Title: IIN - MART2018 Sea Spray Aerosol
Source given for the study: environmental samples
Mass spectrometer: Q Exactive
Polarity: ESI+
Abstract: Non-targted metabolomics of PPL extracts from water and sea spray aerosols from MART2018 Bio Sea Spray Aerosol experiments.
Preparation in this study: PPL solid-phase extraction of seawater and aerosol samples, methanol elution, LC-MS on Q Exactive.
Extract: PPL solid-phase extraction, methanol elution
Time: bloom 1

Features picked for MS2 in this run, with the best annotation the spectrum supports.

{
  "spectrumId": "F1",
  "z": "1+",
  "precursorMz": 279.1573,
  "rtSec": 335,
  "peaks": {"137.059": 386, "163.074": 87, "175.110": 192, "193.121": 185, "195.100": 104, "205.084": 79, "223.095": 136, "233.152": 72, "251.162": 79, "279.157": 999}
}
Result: Composition C16H23O4+; not identified further. Estimated probability 1.00.
Peak assignments: 137.059: C8H9O2+; 163.074: C10H11O2+; 175.110: C12H15O+; 193.121: C12H17O2+; 195.100: C11H15O3+; 205.084: C12H13O3+; 223.095: C12H15O4+; 233.152: C15H21O2+; 251.162: C15H23O3+; 279.157: C16H23O4+ (precursor)

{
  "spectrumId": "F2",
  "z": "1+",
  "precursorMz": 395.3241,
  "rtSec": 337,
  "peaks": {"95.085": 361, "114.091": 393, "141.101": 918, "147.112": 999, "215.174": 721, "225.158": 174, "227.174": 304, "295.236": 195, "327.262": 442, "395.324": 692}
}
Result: Composition C23H43N2O3+; not identified further. Estimated probability 0.96.
Peak assignments: 95.085: C7H11+; 114.091: C6H12NO+; 141.101: C7H13N2O+; 147.112: C6H15N2O2+; 215.174: C11H23N2O2+; 225.158: C12H21N2O2+; 227.174: C12H23N2O2+; 295.236: C17H31N2O2+; 327.262: C18H35N2O3+; 395.324: C23H43N2O3+ (precursor)

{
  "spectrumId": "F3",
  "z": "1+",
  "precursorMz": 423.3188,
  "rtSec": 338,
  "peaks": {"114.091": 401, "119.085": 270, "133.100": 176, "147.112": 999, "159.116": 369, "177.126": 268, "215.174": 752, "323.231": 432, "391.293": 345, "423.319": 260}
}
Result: Likely formula C24H42N2O4 ([M+H]+, ion C24H43N2O4+). Estimated probability 0.96.
Peak assignments: 114.091: C6H12NO+; 119.085: C9H11+; 133.100: C10H13+; 147.112: C6H15N2O2+; 159.116: C12H15+; 177.126: C12H17O+; 215.174: C11H23N2O2+; 323.231: C18H31N2O3+; 391.293: C23H39N2O3+; 423.319: C24H43N2O4+ (precursor)

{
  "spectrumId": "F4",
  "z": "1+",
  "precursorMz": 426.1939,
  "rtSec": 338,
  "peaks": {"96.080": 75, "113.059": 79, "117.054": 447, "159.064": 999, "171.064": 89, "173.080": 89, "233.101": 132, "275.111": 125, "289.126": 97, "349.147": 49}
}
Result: Likely formula C17H28O11 ([M+NH4]+, ion C17H32NO11+). Estimated probability 0.98.
Peak assignments: 113.059: C6H9O2+; 117.054: C5H9O3+; 159.064: C7H11O4+; 171.064: C8H11O4+; 173.080: C8H13O4+; 233.101: C10H17O6+; 275.111: C12H19O7+; 289.126: C13H21O7+; 349.147: C15H25O9+

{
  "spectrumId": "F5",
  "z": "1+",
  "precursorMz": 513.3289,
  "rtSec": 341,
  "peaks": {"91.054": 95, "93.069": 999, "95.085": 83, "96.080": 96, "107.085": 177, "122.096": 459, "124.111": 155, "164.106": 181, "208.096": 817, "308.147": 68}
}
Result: Ion formula probably C30H45N2O5+. Estimated probability 0.82.
Peak assignments: 91.054: C7H7+; 93.069: C7H9+; 95.085: C7H11+; 96.080: C6H10N+; 107.085: C8H11+; 122.096: C8H12N+; 124.111: C8H14N+; 164.106: C10H14NO+; 208.096: C11H14NO3+; 308.147: C16H22NO5+

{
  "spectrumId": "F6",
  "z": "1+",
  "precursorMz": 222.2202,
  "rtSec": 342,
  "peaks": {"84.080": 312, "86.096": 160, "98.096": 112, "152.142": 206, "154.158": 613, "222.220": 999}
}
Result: Composition C15H28N+; not identified further. Estimated probability 1.00.
Peak assignments: 84.080: C5H10N+; 86.096: C5H12N+; 98.096: C6H12N+; 152.142: C10H18N+; 154.158: C10H20N+; 222.220: C15H28N+ (precursor)
Ranked candidates: CC(C)=CC[N+]1(CC=C(C)C)CCCCC1 as [M]+ (in silico) 0.13; 3-methyl-N,N-bis(3-methylbut-2-enyl)but-2-en-1-amine, CC(C)=CCN(CC=C(C)C)CC=C(C)C as [M+H]+ 0.07; not listed 0.80

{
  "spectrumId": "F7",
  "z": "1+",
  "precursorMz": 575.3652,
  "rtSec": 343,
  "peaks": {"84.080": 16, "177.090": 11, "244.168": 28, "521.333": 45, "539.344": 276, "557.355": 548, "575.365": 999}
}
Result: Likely formula C32H50N2O7 ([M+H]+, ion C32H51N2O7+). Estimated probability 0.71.
Peak assignments: 244.168: C16H22NO+; 521.333: C32H45N2O4+; 539.344: C32H47N2O5+; 557.355: C32H49N2O6+; 575.365: C32H51N2O7+ (precursor)

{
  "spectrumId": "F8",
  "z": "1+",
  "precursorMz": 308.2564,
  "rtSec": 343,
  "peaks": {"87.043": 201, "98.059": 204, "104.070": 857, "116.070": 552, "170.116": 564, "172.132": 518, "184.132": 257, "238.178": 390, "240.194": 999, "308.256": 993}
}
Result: Composition C19H34NO2+; not identified further. Estimated probability 1.00.
Peak assignments: 87.043: C4H7O2+; 98.059: C5H8NO+; 104.070: C4H10NO2+; 116.070: C5H10NO2+; 170.116: C9H16NO2+; 172.132: C9H18NO2+; 184.132: C10H18NO2+; 238.178: C14H24NO2+; 240.194: C14H26NO2+; 308.256: C19H34NO2+ (precursor)

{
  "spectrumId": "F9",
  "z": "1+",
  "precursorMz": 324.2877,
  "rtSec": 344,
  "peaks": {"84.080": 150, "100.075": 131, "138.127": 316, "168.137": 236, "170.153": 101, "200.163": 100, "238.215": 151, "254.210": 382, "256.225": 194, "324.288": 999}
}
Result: Ion formula probably C20H38NO2+. Estimated probability 0.65.
Peak assignments: 84.080: C5H10N+; 100.075: C5H10NO+; 138.127: C9H16N+; 168.137: C10H18NO+; 170.153: C10H20NO+; 200.163: C11H22NO2+; 238.215: C15H28NO+; 254.210: C15H28NO2+; 256.225: C15H30NO2+; 324.288: C20H38NO2+ (precursor)

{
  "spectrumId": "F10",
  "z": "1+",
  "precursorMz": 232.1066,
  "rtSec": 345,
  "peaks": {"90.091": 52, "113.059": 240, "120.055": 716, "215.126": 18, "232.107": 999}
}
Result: Level 4: C12H13N3O2 | [M+H]+.
Peak assignments: 113.059: C6H9O2+; 120.055: C6H6N3+; 232.107: C12H14N3O2+ (precursor)

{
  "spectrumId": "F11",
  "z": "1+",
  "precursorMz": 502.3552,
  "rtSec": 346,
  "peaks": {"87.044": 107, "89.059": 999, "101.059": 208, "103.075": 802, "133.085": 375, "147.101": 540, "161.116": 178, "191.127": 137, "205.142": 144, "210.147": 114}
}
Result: Likely formula C23H48O10 ([M+NH4]+, ion C23H52NO10+). Estimated probability 0.92.
Peak assignments: 87.044: C4H7O2+; 89.059: C4H9O2+; 101.059: C5H9O2+; 103.075: C5H11O2+; 133.085: C6H13O3+; 147.101: C7H15O3+; 161.116: C8H17O3+; 191.127: C9H19O4+; 205.142: C10H21O4+; 210.147: C12H20NO2+
Ranked candidates for C23H48O10 [M+NH4]+: CCCCOCCOCCOCCOCCOCCOCCOCCOCCOCCOC 0.20; not listed 0.80

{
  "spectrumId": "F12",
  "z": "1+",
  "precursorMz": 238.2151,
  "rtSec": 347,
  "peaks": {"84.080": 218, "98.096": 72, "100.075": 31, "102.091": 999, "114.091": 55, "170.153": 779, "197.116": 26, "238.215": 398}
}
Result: Composition C15H28NO+; not identified further. Estimated probability 0.98.
Peak assignments: 84.080: C5H10N+; 98.096: C6H12N+; 102.091: C5H12NO+; 114.091: C6H12NO+; 170.153: C10H20NO+; 238.215: C15H28NO+ (precursor)

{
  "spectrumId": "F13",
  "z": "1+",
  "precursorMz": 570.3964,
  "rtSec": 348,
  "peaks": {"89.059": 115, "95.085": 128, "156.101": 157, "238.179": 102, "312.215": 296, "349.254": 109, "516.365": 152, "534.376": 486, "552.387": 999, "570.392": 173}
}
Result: Likely formula C31H55NO8 ([M+H]+, ion C31H56NO8+). Estimated probability 0.93.
Peak assignments: 95.085: C7H11+; 156.101: C8H14NO2+; 238.179: C14H24NO2+; 312.215: C17H30NO4+; 516.365: C31H50NO5+; 534.376: C31H52NO6+; 552.387: C31H54NO7+; 570.392: C31H56NO8+ (precursor)

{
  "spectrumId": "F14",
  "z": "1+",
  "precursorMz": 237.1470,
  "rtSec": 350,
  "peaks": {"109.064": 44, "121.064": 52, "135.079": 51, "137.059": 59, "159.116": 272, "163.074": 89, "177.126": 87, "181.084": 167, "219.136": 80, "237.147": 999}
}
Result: Composition C14H21O3+; not identified further. Estimated probability 1.00.
Peak assignments: 109.064: C7H9O+; 121.064: C8H9O+; 135.079: C9H11O+; 137.059: C8H9O2+; 159.116: C12H15+; 163.074: C10H11O2+; 177.126: C12H17O+; 181.084: C10H13O3+; 219.136: C14H19O2+; 237.147: C14H21O3+ (precursor)

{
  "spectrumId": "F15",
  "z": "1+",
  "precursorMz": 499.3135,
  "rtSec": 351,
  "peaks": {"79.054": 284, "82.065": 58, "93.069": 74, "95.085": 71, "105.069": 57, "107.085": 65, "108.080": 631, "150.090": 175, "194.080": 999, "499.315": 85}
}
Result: Ion formula probably C29H43N2O5+. Estimated probability 0.82.
Peak assignments: 79.054: C6H7+; 82.065: C5H8N+; 93.069: C7H9+; 95.085: C7H11+; 105.069: C8H9+; 107.085: C8H11+; 108.080: C7H10N+; 150.090: C9H12NO+; 194.080: C10H12NO3+; 499.315: C29H43N2O5+ (precursor)

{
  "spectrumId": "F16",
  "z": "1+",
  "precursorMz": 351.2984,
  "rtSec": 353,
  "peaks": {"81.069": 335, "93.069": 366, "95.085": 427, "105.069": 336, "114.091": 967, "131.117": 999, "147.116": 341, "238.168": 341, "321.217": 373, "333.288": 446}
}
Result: Ion formula probably C21H39N2O2+. This ion alone may not settle the call. Estimated probability 0.82.
Peak assignments: 81.069: C6H9+; 93.069: C7H9+; 95.085: C7H11+; 105.069: C8H9+; 114.091: C6H12NO+; 131.117: C6H15N2O+; 147.116: C11H15+; 333.288: C21H37N2O+

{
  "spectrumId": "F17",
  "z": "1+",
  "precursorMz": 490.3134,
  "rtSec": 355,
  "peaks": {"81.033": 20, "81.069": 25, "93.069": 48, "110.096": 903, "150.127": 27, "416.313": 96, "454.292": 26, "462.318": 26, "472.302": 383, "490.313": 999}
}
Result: Composition C28H44NO6+; not identified further. Estimated probability 1.00.
Peak assignments: 93.069: C7H9+; 110.096: C7H12N+; 416.313: C26H42NO3+; 472.302: C28H42NO5+; 490.313: C28H44NO6+ (precursor)

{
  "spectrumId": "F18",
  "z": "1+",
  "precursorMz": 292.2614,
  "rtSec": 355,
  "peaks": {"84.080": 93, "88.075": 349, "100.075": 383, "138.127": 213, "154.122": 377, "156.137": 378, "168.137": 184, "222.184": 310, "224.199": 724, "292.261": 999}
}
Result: Composition C19H34NO+; not identified further. Estimated probability 0.97.
Peak assignments: 84.080: C5H10N+; 88.075: C4H10NO+; 100.075: C5H10NO+; 138.127: C9H16N+; 154.122: C9H16NO+; 156.137: C9H18NO+; 168.137: C10H18NO+; 222.184: C14H24NO+; 224.199: C14H26NO+; 292.261: C19H34NO+ (precursor)

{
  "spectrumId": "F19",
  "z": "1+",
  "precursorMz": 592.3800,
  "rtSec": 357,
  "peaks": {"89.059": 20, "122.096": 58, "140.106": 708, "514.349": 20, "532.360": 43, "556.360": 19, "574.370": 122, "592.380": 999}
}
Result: Composition C33H54NO8+; not identified further. Estimated probability 0.91.
Peak assignments: 122.096: C8H12N+; 140.106: C8H14NO+; 532.360: C31H50NO6+; 574.370: C33H52NO7+; 592.380: C33H54NO8+ (precursor)

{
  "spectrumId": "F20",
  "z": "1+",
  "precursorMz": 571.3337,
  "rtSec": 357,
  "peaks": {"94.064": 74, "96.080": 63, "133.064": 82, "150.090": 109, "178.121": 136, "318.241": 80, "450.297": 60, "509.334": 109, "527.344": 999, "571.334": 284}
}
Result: Likely formula C32H46N2O7 ([M+H]+, ion C32H47N2O7+). Estimated probability 0.90.
Peak assignments: 94.064: C6H8N+; 96.080: C6H10N+; 133.064: C9H9O+; 150.090: C9H12NO+; 178.121: C11H16NO+; 318.241: C20H32NO2+; 450.297: C29H40NO3+; 509.334: C31H45N2O4+; 527.344: C31H47N2O5+; 571.334: C32H47N2O7+ (precursor)
